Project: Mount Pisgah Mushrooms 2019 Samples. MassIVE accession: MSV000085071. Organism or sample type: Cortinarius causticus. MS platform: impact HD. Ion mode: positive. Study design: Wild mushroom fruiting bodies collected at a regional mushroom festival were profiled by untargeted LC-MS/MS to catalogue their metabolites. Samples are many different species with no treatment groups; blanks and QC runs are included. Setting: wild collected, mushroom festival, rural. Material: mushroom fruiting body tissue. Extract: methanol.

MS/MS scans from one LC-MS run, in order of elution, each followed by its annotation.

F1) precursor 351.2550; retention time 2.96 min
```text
mz[334.247]=199
mz[333.244]=999 C21H33O3+ loss of H2O
mz[316.236]=59
mz[315.232]=301 C21H31O2+ loss of 2 H2O
mz[305.247]=40 C20H33O2+ loss of CH2O2
mz[297.220]=86 C21H29O+ loss of 3 H2O
mz[273.182]=37
mz[177.119]=38
mz[165.117]=37
mz[137.083]=45
mz[110.056]=41
mz[109.049]=176 C3H9O4+
mz[96.040]=80
mz[95.032]=91
```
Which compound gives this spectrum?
C21H35O4+; most likely C21H34O4 as [M+H]+. No structure assigned.
Candidates for C21H34O4 [M+H]+, with the chance of each: Pregnanetriolone, CC(O)C1(O)CCC2C3CCC4CC(O)CCC4(C)C3C(=O)CC21C 24%; none of these 76%

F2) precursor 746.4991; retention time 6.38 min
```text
mz[563.492]=99
mz[562.490]=407
mz[561.486]=999 C36H65O4+ loss of C3H8NO6P
mz[498.375]=43
mz[488.390]=137
mz[350.261]=67
mz[337.264]=34
mz[299.245]=60
mz[263.223]=59
mz[236.132]=44
mz[225.205]=57
mz[184.054]=124
mz[109.075]=37
mz[95.057]=34
```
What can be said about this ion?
Level 3: PS 33:2 | C39H72NO10P | [M+H]+. Sum composition; the individual chains are not resolved.

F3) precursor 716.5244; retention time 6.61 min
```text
mz[621.486]=72 C34H70O7P+ loss of C5H5NO
mz[600.508]=48
mz[599.504]=127
mz[577.509]=105
mz[576.505]=425
mz[575.502]=999 C37H67O4+ loss of C2H8NO4P
mz[573.486]=34
mz[265.239]=31
mz[263.223]=45 C14H31O4+
mz[239.221]=30
mz[135.092]=36
mz[123.092]=28
mz[121.076]=31
mz[95.058]=35
```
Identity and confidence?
phosphatidylethanolamine; PE 34:2; C39H74NO8P; [M+H]+.

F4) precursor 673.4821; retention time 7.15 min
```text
mz[577.504]=105
mz[576.505]=656
mz[575.502]=999 C37H67O4+ loss of H3PO4
mz[337.263]=78
mz[329.287]=60
mz[313.264]=118
mz[264.227]=41
mz[263.222]=132 C14H31O4+
mz[239.220]=79
mz[154.989]=86 C6H4O3P+
mz[123.092]=53
mz[109.074]=81
mz[95.055]=48
mz[81.039]=39
```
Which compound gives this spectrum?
C37H70O8P+; most likely C37H69O8P as [M+H]+. No structure assigned. Likely class: Glycerophospholipids.

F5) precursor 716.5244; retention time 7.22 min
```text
mz[713.615]=58
mz[623.502]=94 C34H72O7P+ loss of C5H3NO
mz[621.481]=84
mz[602.521]=72
mz[601.516]=244
mz[599.505]=142
mz[577.511]=122
mz[576.505]=460
mz[575.502]=999 C37H67O4+ loss of C2H8NO4P
mz[461.201]=118
mz[263.224]=73
mz[239.222]=58
mz[109.075]=52
mz[95.058]=64
```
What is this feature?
[M+H]+ of PE 34:2, C39H74NO8P (rule-based lipid annotation). Sum composition; the individual chains are not resolved.

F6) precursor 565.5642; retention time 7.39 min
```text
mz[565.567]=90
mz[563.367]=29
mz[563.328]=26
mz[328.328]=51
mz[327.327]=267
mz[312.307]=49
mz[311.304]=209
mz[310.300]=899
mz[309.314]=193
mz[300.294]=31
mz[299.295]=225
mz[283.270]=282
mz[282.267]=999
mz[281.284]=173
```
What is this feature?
No annotation.

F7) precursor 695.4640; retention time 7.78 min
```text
mz[695.460]=486 C37H69NaO8P+ precursor
mz[599.502]=128 C37H68NaO4+ loss of HO4P
mz[598.485]=341
mz[597.483]=999 C37H66NaO4+ loss of H3PO4
mz[577.512]=130
mz[576.507]=368
mz[575.503]=732 C35H68NaO4+ loss of C2HO4P
mz[432.329]=115
mz[364.276]=164 C26H36O+•
mz[340.275]=110
mz[194.082]=128
mz[158.060]=102
mz[120.940]=249
mz[95.058]=99
```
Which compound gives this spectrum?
[M+Na]+ of PA 34:2, C37H69O8P.

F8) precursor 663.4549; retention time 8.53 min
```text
mz[663.457]=171 C42H64O4P+ precursor
mz[661.417]=38
mz[609.391]=62
mz[608.395]=160
mz[607.393]=436 C38H56O4P+ loss of C4H8
mz[553.340]=73
mz[552.328]=322
mz[551.325]=748 C34H48O4P+ loss of C8H16
mz[497.274]=52
mz[496.266]=450
mz[495.263]=999
mz[440.202]=116
mz[439.198]=468
mz[383.134]=92
```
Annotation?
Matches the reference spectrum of Tris(2,4-di-tert-butylphenyl)phosphate. Formula C42H63O4P, ion [M+H]+, structure CC(C)(C)c1ccc(OP(=O)(Oc2ccc(C(C)(C)C)cc2C(C)(C)C)Oc2ccc(C(C)(C)C)cc2C(C)(C)C)c(C(C)(C)C)c1.
